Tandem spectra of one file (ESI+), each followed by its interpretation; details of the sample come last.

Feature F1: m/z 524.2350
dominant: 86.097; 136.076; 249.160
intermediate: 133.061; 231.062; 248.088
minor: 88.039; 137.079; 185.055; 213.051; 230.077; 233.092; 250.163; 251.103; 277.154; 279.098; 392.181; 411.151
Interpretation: Ion C23H34N5O9+, likely [M+H]+ of C23H33N5O9; structure open. Retention 50 s.
Peak assignments: m/z 86.097 C5H12N+ | m/z 88.039 C3H6NO2+ | m/z 133.061 C4H9N2O3+ | m/z 136.076 C8H10NO+ | m/z 185.055 C7H9N2O4+ | m/z 213.051 C8H9N2O5+ | m/z 230.077 C8H12N3O5+ | m/z 231.062 C8H11N2O6+ | m/z 233.092 C12H13N2O3+ | m/z 248.088 C8H14N3O6+ | m/z 249.160 C14H21N2O2+ | m/z 277.154 C15H21N2O3+ | m/z 279.098 C13H15N2O5+ | m/z 392.181 C19H26N3O6+ | m/z 411.151 C17H23N4O8+

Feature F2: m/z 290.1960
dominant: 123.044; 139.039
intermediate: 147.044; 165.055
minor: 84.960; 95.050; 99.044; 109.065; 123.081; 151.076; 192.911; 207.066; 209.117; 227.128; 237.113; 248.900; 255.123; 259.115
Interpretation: No annotation. Retention 70 s.

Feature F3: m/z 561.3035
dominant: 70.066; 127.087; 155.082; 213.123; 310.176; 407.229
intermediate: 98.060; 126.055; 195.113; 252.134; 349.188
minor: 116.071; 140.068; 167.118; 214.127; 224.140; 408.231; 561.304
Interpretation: Ion C27H41N6O7+, likely [M+H]+ of C27H40N6O7; structure open. Retention 86 s.
Ranked candidates for C27H40N6O7 [M+H]+: NCC(=O)N1CCCC1C(=O)N1CCCC1C(=O)N1CCCC1C(=O)N1CCCC1C(=O)N1CCCC1C(=O)O: 0.47 | O=C(NCC(=O)N1CCCC1C(=O)N1CCCC1C(=O)N1CCCC1C(=O)N1CCCC1C(=O)O)C1CCCN1 (in silico): 0.03 | other: 0.50
Peak assignments: m/z 70.066 C4H8N+ | m/z 98.060 C5H8NO+ | m/z 116.071 C5H10NO2+ | m/z 126.055 C6H8NO2+ | m/z 127.087 C6H11N2O+ | m/z 155.082 C7H11N2O2+ | m/z 167.118 C9H15N2O+ | m/z 195.113 C10H15N2O2+ | m/z 213.123 C10H17N2O3+ | m/z 252.134 C12H18N3O3+ | m/z 310.176 C15H24N3O4+ | m/z 349.188 C17H25N4O4+ | m/z 407.229 C20H31N4O5+ | m/z 561.304 C27H41N6O7+ (precursor)

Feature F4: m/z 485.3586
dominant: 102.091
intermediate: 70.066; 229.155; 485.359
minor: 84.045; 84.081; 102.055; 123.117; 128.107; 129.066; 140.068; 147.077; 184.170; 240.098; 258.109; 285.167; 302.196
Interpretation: Ion C26H49N2O6+, likely [M+H]+ of C26H48N2O6; structure open. Retention 94 s.
Ranked candidates for C26H48N2O6 [M+H]+: CC1(C)CC(OC(=O)CCC(=O)OC2CC(C)(C)N(CCO)C(C)(C)C2)CC(C)(C)N1CCO: 0.45 | CC(O)N1C(C)(C)CC(OC(=O)CCC(=O)OC2CC(C)(C)N(C(C)O)C(C)(C)C2)CC1(C)C: 0.16 | CCON1C(C)(C)CC(OC(=O)CCC(=O)OC2CC(C)(C)N(OCC)C(C)(C)C2)CC1(C)C: 0.13 | CC1(C)CC(C(CC(=O)O)(C(=O)O)C2CC(C)(C)N(CCO)C(C)(C)C2)CC(C)(C)N1CCO: 0.04 | other: 0.22
Peak assignments: m/z 70.066 C4H8N+ | m/z 84.045 C4H6NO+ | m/z 102.091 C5H12NO+ | m/z 123.117 C9H15+ | m/z 128.107 C7H14NO+ | m/z 129.066 C5H9N2O2+ | m/z 184.170 C11H22NO+ | m/z 229.155 C11H21N2O3+ | m/z 302.196 C15H28NO5+ | m/z 485.359 C26H49N2O6+ (precursor)

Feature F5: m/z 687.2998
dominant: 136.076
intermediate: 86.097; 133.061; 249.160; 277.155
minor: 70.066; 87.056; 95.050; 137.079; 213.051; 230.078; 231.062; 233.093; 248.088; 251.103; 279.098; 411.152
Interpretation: Ion C32H43N6O11+, likely [M+H]+ of C32H42N6O11; structure open. Retention 121 s.
Ranked candidates for C32H42N6O11 [M+H]+: CC(C)CC(NC(=O)C(N)Cc1ccc(O)cc1)C(=O)NC(Cc1ccc(O)cc1)C(=O)NC(CC(=O)O)C(=O)NC(CC(N)=O)C(=O)O: 0.30 | CCC(C)C(NC(=O)C(N)Cc1ccc(O)cc1)C(=O)NC(Cc1ccc(O)cc1)C(=O)NC(CC(=O)O)C(=O)NC(CC(N)=O)C(=O)O (in silico): 0.05 | other: 0.65
Peak assignments: m/z 86.097 C5H12N+ | m/z 133.061 C4H9N2O3+ | m/z 136.076 C8H10NO+ | m/z 233.093 C12H13N2O3+ | m/z 248.088 C8H14N3O6+ | m/z 249.160 C14H21N2O2+ | m/z 277.155 C15H21N2O3+ | m/z 411.152 C17H23N4O8+

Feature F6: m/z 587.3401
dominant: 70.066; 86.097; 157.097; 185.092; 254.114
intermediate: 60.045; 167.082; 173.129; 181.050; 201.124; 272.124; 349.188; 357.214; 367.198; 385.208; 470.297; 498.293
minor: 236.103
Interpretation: Ion C26H47N6O9+, likely [M+H]+ of C26H46N6O9; structure open. Class: Polypeptides. Retention 138 s.
Peak assignments: m/z 60.045 C2H6NO+ | m/z 70.066 C4H8N+ | m/z 86.097 C5H12N+ | m/z 157.097 C7H13N2O2+ | m/z 167.082 C8H11N2O2+ | m/z 173.129 C8H17N2O2+ | m/z 181.050 C9H9O4+ | m/z 185.092 C8H13N2O3+ | m/z 201.124 C9H17N2O3+ | m/z 236.103 C11H14N3O3+ | m/z 254.114 C11H16N3O4+ | m/z 272.124 C11H18N3O5+ | m/z 385.208 C17H29N4O6+ | m/z 470.297 C22H40N5O6+ | m/z 498.293 C23H40N5O7+ (C3H7NO2 lost)

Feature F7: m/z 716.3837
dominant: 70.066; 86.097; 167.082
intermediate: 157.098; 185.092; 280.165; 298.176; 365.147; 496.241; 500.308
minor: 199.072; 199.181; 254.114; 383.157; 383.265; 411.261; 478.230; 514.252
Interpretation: Ion C31H54N7O12+, likely [M+H]+ of C31H53N7O12; structure open. Class: Polypeptides. Retention 140 s.
Peak assignments: m/z 70.066 C4H8N+ | m/z 86.097 C5H12N+ | m/z 157.098 C7H13N2O2+ | m/z 167.082 C8H11N2O2+ | m/z 185.092 C8H13N2O3+ | m/z 199.181 C11H23N2O+ | m/z 280.165 C14H22N3O3+ | m/z 298.176 C14H24N3O4+ | m/z 514.252 C22H36N5O9+

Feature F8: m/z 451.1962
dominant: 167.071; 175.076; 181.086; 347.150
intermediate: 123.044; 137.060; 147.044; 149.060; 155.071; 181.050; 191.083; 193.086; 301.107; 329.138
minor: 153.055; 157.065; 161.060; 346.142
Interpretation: Ion C23H31O9+, likely [M+H]+ of C23H30O9; structure open. Retention 147 s.
Peak assignments: m/z 123.044 C7H7O2+ | m/z 137.060 C8H9O2+ | m/z 147.044 C9H7O2+ | m/z 149.060 C9H9O2+ | m/z 153.055 C8H9O3+ | m/z 155.071 C8H11O3+ | m/z 157.065 C11H9O+ | m/z 161.060 C10H9O2+ | m/z 167.071 C9H11O3+ | m/z 175.076 C11H11O2+ | m/z 181.050 C9H9O4+ | m/z 181.086 C10H13O3+ | m/z 193.086 C11H13O3+ | m/z 301.107 C17H17O5+ | m/z 329.138 C19H21O5+ | m/z 346.142 C19H22O6+• | m/z 347.150 C19H23O6+

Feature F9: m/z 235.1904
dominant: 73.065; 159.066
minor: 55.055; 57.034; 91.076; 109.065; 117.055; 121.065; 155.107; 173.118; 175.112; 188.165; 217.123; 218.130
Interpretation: Composition C12H27O4+; not identified further. Retention 150 s.
Peak assignments: m/z 55.055 C4H7+ | m/z 57.034 C3H5O+ | m/z 73.065 C4H9O+ | m/z 173.118 C9H17O3+ (C3H10O lost)

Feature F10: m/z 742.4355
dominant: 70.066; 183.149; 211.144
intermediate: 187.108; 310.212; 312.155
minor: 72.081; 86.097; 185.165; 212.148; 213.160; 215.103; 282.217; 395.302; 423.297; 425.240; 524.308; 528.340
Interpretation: Ion C34H60N7O11+, likely [M+H]+ of C34H59N7O11; structure open. Class: Carboxylic acids and derivatives. Retention 160 s.
Peak assignments: m/z 70.066 C4H8N+ | m/z 72.081 C4H10N+ | m/z 86.097 C5H12N+ | m/z 183.149 C10H19N2O+ | m/z 185.165 C10H21N2O+ | m/z 187.108 C8H15N2O3+ | m/z 211.144 C11H19N2O2+ | m/z 213.160 C11H21N2O2+ | m/z 282.217 C15H28N3O2+ | m/z 310.212 C16H28N3O3+

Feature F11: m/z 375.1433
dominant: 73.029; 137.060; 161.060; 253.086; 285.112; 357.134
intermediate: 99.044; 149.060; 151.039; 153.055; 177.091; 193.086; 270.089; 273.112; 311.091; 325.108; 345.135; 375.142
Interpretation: Formula only (level 4): ion C20H23O7+; adduct uncertain. Retention 169 s.
Peak assignments: m/z 73.029 C3H5O2+ | m/z 99.044 C5H7O2+ | m/z 137.060 C8H9O2+ | m/z 149.060 C9H9O2+ | m/z 151.039 C8H7O3+ | m/z 153.055 C8H9O3+ | m/z 161.060 C10H9O2+ | m/z 177.091 C11H13O2+ | m/z 193.086 C11H13O3+ | m/z 253.086 C16H13O3+ | m/z 270.089 C16H14O4+• | m/z 273.112 C16H17O4+ | m/z 285.112 C17H17O4+ (C3H6O3 lost) | m/z 311.091 C18H15O5+ (C2H8O2 lost) | m/z 325.108 C19H17O5+ (CH6O2 lost) | m/z 345.135 C19H21O6+ (CH2O lost) | m/z 357.134 C20H21O6+ (H2O lost) | m/z 375.142 C20H23O7+ (precursor)

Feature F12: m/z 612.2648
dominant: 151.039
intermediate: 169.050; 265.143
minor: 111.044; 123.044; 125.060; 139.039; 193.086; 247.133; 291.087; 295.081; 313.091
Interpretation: Ion C29H42NO13+, likely [M+NH4]+ of C29H38O13; structure open. Retention 179 s.
Ranked candidates for C29H38O13 [M+NH4]+: COc1cc(C(=O)OCC2OC(OC3CC4(C)COC(C)(C3)C4(O)C=CC(C)=CC(=O)O)C(O)C(O)C2O)ccc1O: 0.44 | other: 0.56
Peak assignments: m/z 139.039 C7H7O3+ | m/z 151.039 C8H7O3+ | m/z 169.050 C8H9O4+ | m/z 193.086 C11H13O3+ | m/z 247.133 C15H19O3+ | m/z 265.143 C15H21O4+ | m/z 295.081 C14H15O7+ | m/z 313.091 C14H17O8+

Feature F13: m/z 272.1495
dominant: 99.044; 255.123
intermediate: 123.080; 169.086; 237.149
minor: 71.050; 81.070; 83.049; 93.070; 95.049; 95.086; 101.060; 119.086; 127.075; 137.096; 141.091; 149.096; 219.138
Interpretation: Ion formula probably C13H22NO5+. Retention 183 s.
Peak assignments: m/z 71.050 C4H7O+ | m/z 81.070 C6H9+ | m/z 83.049 C5H7O+ | m/z 93.070 C7H9+ | m/z 95.049 C6H7O+ | m/z 95.086 C7H11+ | m/z 99.044 C5H7O2+ | m/z 101.060 C5H9O2+ | m/z 119.086 C9H11+ | m/z 127.075 C7H11O2+ | m/z 137.096 C9H13O+ | m/z 141.091 C8H13O2+ | m/z 149.096 C10H13O+ | m/z 169.086 C9H13O3+ | m/z 255.123 C13H19O5+ (NH3 lost)

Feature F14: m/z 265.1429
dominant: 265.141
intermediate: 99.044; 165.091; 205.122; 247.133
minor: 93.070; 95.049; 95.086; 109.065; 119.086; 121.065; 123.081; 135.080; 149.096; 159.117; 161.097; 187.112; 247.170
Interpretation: Unknown. Retention 184 s.

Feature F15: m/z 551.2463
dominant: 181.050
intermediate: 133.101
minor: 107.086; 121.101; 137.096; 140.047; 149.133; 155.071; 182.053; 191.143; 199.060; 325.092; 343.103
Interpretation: Ion C28H39O11+, likely [M+H]+ of C28H38O11; structure open. Retention 193 s.
Ranked candidates for C28H38O11 [M+H]+: COc1cc(C(=O)OCC2OC(OC(C)C=CC3C(C)=CC(=O)CC3(C)C)C(O)C(O)C2O)cc(OC)c1O (in silico): 0.22 | other: 0.78
Peak assignments: m/z 137.096 C9H13O+ | m/z 155.071 C8H11O3+ | m/z 181.050 C9H9O4+ | m/z 191.143 C13H19O+ | m/z 199.060 C9H11O5+

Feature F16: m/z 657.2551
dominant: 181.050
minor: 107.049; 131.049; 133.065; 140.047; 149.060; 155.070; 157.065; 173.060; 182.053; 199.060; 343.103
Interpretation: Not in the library, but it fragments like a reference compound (O=C(CCc1ccc(O)cc1)CC(CCc1ccc(O)cc1)OC1OC(COC(=O)C=Cc2ccc(O)cc2)C(O)C(O)C1O) offset by +34.0055 = +H2O2. Likely C34H40O13, observed as [M+H]+. Reads as two hydroxyls across a double bond. Retention 201 s.
Peak assignments: m/z 107.049 C7H7O+ | m/z 131.049 C9H7O+ | m/z 133.065 C9H9O+ | m/z 149.060 C9H9O2+ | m/z 157.065 C11H9O+ | m/z 173.060 C11H9O2+ | m/z 181.050 C9H9O4+ | m/z 199.060 C9H11O5+

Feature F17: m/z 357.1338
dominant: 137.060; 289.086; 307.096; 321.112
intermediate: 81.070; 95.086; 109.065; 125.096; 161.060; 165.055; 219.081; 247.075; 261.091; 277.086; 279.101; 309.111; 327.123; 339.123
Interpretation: Composition C20H21O6+; not identified further. Retention 205 s.
Ranked candidates for C20H20O6 [M+H]+: Balanophonin, COc1cc(C2Oc3c(OC)cc(C=CC=O)cc3C2CO)ccc1O: 0.09 | COc1cc2c(cc1O)-c1c(OC)cc(C=CC=O)cc1C(CO)C2O: 0.03 | other: 0.88
Peak assignments: m/z 81.070 C6H9+ | m/z 95.086 C7H11+ | m/z 109.065 C7H9O+ | m/z 137.060 C8H9O2+ | m/z 161.060 C10H9O2+ | m/z 165.055 C9H9O3+ | m/z 219.081 C16H11O+ | m/z 247.075 C17H11O2+ | m/z 261.091 C18H13O2+ (C2H8O4 lost) | m/z 277.086 C18H13O3+ (C2H8O3 lost) | m/z 279.101 C18H15O3+ (C2H6O3 lost) | m/z 289.086 C19H13O3+ (CH8O3 lost) | m/z 307.096 C19H15O4+ (CH6O2 lost) | m/z 309.111 C19H17O4+ (CH4O2 lost) | m/z 321.112 C20H17O4+ (2 H2O lost) | m/z 327.123 C19H19O5+ (CH2O lost) | m/z 339.123 C20H19O5+ (H2O lost)

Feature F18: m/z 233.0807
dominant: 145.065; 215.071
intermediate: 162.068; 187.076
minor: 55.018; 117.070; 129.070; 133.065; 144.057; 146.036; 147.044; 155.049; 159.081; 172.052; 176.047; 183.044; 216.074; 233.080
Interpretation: Composition C13H13O4+; not identified further. Retention 211 s.
Peak assignments: m/z 55.018 C3H3O+ | m/z 117.070 C9H9+ | m/z 129.070 C10H9+ | m/z 133.065 C9H9O+ | m/z 144.057 C10H8O+• | m/z 145.065 C10H9O+ (C3H4O3 lost) | m/z 147.044 C9H7O2+ (C4H6O2 lost) | m/z 155.049 C11H7O+ (C2H6O3 lost) | m/z 159.081 C11H11O+ (C2H2O3 lost) | m/z 162.068 C10H10O2+• | m/z 176.047 C10H8O3+• | m/z 183.044 C12H7O2+ (CH6O2 lost) | m/z 187.076 C12H11O2+ (CH2O2 lost) | m/z 215.071 C13H11O3+ (H2O lost) | m/z 233.080 C13H13O4+ (precursor)

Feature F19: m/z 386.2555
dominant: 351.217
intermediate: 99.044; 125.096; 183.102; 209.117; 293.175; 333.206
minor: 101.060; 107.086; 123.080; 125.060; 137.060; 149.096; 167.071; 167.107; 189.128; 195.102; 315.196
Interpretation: Ion C20H36NO6+, likely [M+NH4]+ of C20H32O6; structure open. Retention 216 s.
Peak assignments: m/z 99.044 C5H7O2+ | m/z 101.060 C5H9O2+ | m/z 107.086 C8H11+ | m/z 125.060 C7H9O2+ | m/z 137.060 C8H9O2+ | m/z 149.096 C10H13O+ | m/z 167.071 C9H11O3+ | m/z 167.107 C10H15O2+ | m/z 183.102 C10H15O3+ | m/z 189.128 C13H17O+ | m/z 195.102 C11H15O3+ | m/z 209.117 C12H17O3+ | m/z 293.175 C17H25O4+ (C3H11NO2 lost) | m/z 315.196 C20H27O3+ (H9NO3 lost) | m/z 333.206 C20H29O4+ (2 H2O + NH3 lost) | m/z 351.217 C20H31O5+ (H2O + NH3 lost)

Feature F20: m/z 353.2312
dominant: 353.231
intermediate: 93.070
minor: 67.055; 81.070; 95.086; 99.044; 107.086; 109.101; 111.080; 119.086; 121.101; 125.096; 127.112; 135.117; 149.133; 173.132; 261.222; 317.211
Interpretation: Level 3: related to the [M+H]+ ion of 4-acetyloxy-8-(3-oxo-2-pent-2-enylcyclopenten-1-yl)octanoic acid, CCC=CCC1=C(CCCCC(CCC(=O)O)OC(C)=O)CCC1=O, with +H2 (+2.0157 Da). That gives C20H32O5 ([M+H]+). The formula is firmer than the structure. Retention 254 s.
Peak assignments: m/z 67.055 C5H7+ | m/z 81.070 C6H9+ | m/z 93.070 C7H9+ | m/z 95.086 C7H11+ | m/z 107.086 C8H11+ | m/z 109.101 C8H13+ | m/z 111.080 C7H11O+ | m/z 119.086 C9H11+ | m/z 135.117 C10H15+ | m/z 149.133 C11H17+ | m/z 173.132 C13H17+ | m/z 353.231 C20H33O5+ (precursor)

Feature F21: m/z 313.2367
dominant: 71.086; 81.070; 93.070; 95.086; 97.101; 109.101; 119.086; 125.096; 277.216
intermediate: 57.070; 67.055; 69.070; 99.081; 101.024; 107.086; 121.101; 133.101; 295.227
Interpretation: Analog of Nephromopsic acid (CCCCCCCCCCCCCC1OC(=O)C(C)C1C(=O)O); mass difference -14.0157, -CH2. That gives C18H32O4 ([M+H]+). The scaffold is a hypothesis. Retention 267 s.
Peak assignments: m/z 57.070 C4H9+ | m/z 67.055 C5H7+ | m/z 69.070 C5H9+ | m/z 71.086 C5H11+ | m/z 81.070 C6H9+ | m/z 93.070 C7H9+ | m/z 95.086 C7H11+ | m/z 97.101 C7H13+ | m/z 107.086 C8H11+ | m/z 109.101 C8H13+ | m/z 119.086 C9H11+ | m/z 277.216 C18H29O2+ (2 H2O lost) | m/z 295.227 C18H31O3+ (H2O lost)

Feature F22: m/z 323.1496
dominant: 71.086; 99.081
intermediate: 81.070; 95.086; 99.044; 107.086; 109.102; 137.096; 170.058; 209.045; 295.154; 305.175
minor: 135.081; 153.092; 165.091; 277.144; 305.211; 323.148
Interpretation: Composition C17H23O6+; not identified further. Retention 278 s.
Peak assignments: m/z 71.086 C5H11+ | m/z 81.070 C6H9+ | m/z 95.086 C7H11+ | m/z 99.044 C5H7O2+ | m/z 99.081 C6H11O+ | m/z 107.086 C8H11+ | m/z 109.102 C8H13+ | m/z 135.081 C9H11O+ | m/z 137.096 C9H13O+ | m/z 153.092 C9H13O2+ | m/z 165.091 C10H13O2+ | m/z 170.058 C8H10O4+• | m/z 209.045 C10H9O5+ | m/z 277.144 C16H21O4+ (CH2O2 lost) | m/z 295.154 C16H23O5+ (CO lost) | m/z 323.148 C17H23O6+ (precursor)

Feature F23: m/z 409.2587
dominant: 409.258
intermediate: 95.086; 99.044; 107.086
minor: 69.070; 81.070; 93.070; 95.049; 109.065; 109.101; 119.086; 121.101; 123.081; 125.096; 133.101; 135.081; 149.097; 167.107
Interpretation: Composition C21H38NaO6+; not identified further. Another ion of the same compound would help confirm this. Retention 279 s.
Peak assignments: m/z 69.070 C5H9+ | m/z 81.070 C6H9+ | m/z 93.070 C7H9+ | m/z 95.049 C6H7O+ | m/z 95.086 C7H11+ | m/z 99.044 C5H7O2+ | m/z 107.086 C8H11+ | m/z 109.065 C7H9O+ | m/z 109.101 C8H13+ | m/z 119.086 C9H11+ | m/z 135.081 C9H11O+ | m/z 149.097 C10H13O+ | m/z 167.107 C10H15O2+ | m/z 409.258 C21H38NaO6+ (precursor)

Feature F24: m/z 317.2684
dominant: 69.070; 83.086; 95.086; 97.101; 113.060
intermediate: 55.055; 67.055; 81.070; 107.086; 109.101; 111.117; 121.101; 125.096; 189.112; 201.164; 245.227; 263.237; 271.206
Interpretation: Ion C18H37O4+, likely [M+H]+ of C18H36O4; structure open. Retention 280 s.
Peak assignments: m/z 55.055 C4H7+ | m/z 67.055 C5H7+ | m/z 69.070 C5H9+ | m/z 81.070 C6H9+ | m/z 83.086 C6H11+ | m/z 95.086 C7H11+ | m/z 97.101 C7H13+ | m/z 107.086 C8H11+ | m/z 109.101 C8H13+ | m/z 111.117 C8H15+ | m/z 113.060 C6H9O2+ | m/z 189.112 C9H17O4+ | m/z 201.164 C15H21+ | m/z 245.227 C18H29+ (H8O4 lost) | m/z 263.237 C18H31O+ (3 H2O lost)

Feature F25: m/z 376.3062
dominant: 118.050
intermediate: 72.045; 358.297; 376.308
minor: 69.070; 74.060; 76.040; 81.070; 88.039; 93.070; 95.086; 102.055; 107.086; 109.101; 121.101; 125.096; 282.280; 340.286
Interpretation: Composition C20H42NO5+; not identified further. Class: Carboxylic acids and derivatives. Retention 298 s.
Peak assignments: m/z 69.070 C5H9+ | m/z 72.045 C3H6NO+ | m/z 74.060 C3H8NO+ | m/z 76.040 C2H6NO2+ | m/z 81.070 C6H9+ | m/z 88.039 C3H6NO2+ | m/z 93.070 C7H9+ | m/z 95.086 C7H11+ | m/z 102.055 C4H8NO2+ | m/z 107.086 C8H11+ | m/z 109.101 C8H13+ | m/z 118.050 C4H8NO3+ | m/z 282.280 C18H36NO+ (C2H6O4 lost) | m/z 340.286 C20H38NO3+ (2 H2O lost) | m/z 358.297 C20H40NO4+ (H2O lost) | m/z 376.308 C20H42NO5+ (precursor)

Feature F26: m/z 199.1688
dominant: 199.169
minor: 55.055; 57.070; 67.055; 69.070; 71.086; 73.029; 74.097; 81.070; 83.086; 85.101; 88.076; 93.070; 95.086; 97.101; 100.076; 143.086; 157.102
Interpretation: Composition C12H23O2+; not identified further. Retention 304 s.
Peak assignments: m/z 55.055 C4H7+ | m/z 57.070 C4H9+ | m/z 67.055 C5H7+ | m/z 69.070 C5H9+ | m/z 71.086 C5H11+ | m/z 73.029 C3H5O2+ | m/z 81.070 C6H9+ | m/z 83.086 C6H11+ | m/z 85.101 C6H13+ | m/z 93.070 C7H9+ | m/z 95.086 C7H11+ | m/z 97.101 C7H13+ | m/z 199.169 C12H23O2+ (precursor)

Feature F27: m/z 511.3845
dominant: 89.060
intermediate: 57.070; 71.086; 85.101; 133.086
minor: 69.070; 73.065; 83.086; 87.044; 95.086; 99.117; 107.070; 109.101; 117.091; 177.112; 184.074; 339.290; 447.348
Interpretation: Ion C26H55O9+, likely [M+H]+ of C26H54O9; structure open. Retention 311 s.
Ranked candidates for C26H54O9 [M+H]+: CCCCCCCCCCOCCOCCOCCOCCOCCOCCOCCOCCO: 0.43 | other: 0.57
Peak assignments: m/z 57.070 C4H9+ | m/z 71.086 C5H11+ | m/z 73.065 C4H9O+ | m/z 83.086 C6H11+ | m/z 85.101 C6H13+ | m/z 87.044 C4H7O2+ | m/z 89.060 C4H9O2+ | m/z 117.091 C6H13O2+ | m/z 177.112 C8H17O4+

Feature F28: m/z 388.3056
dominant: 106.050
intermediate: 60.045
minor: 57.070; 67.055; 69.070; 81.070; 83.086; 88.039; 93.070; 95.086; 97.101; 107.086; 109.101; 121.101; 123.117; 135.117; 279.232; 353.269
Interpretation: Ion formula probably C21H42NO5+. Retention 315 s.
Peak assignments: m/z 57.070 C4H9+ | m/z 60.045 C2H6NO+ | m/z 67.055 C5H7+ | m/z 69.070 C5H9+ | m/z 81.070 C6H9+ | m/z 83.086 C6H11+ | m/z 88.039 C3H6NO2+ | m/z 93.070 C7H9+ | m/z 95.086 C7H11+ | m/z 106.050 C3H8NO3+ | m/z 107.086 C8H11+ | m/z 109.101 C8H13+ | m/z 123.117 C9H15+ | m/z 135.117 C10H15+ | m/z 353.269 C21H37O4+ (H2O + NH3 lost)

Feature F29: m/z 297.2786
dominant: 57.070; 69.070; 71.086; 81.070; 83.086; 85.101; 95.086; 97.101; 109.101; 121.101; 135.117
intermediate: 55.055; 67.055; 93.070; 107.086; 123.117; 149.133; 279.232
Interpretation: Composition C19H37O2+; not identified further. Retention 330 s.
Peak assignments: m/z 55.055 C4H7+ | m/z 57.070 C4H9+ | m/z 67.055 C5H7+ | m/z 69.070 C5H9+ | m/z 71.086 C5H11+ | m/z 81.070 C6H9+ | m/z 83.086 C6H11+ | m/z 85.101 C6H13+ | m/z 93.070 C7H9+ | m/z 95.086 C7H11+ | m/z 97.101 C7H13+ | m/z 107.086 C8H11+ | m/z 109.101 C8H13+ | m/z 123.117 C9H15+ | m/z 135.117 C10H15+ | m/z 149.133 C11H17+

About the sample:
Sample origin: Homo sapiens
MS platform: Q Exactive
Study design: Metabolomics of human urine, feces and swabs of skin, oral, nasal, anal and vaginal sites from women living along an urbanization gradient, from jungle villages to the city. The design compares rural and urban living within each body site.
Method: C18 positive ESI, Q Exactive
Extract: ethanol-water (9:1)
Clinical group: healthy
Material: oral cavity
Data set: Amerindians UrbanizationGradient
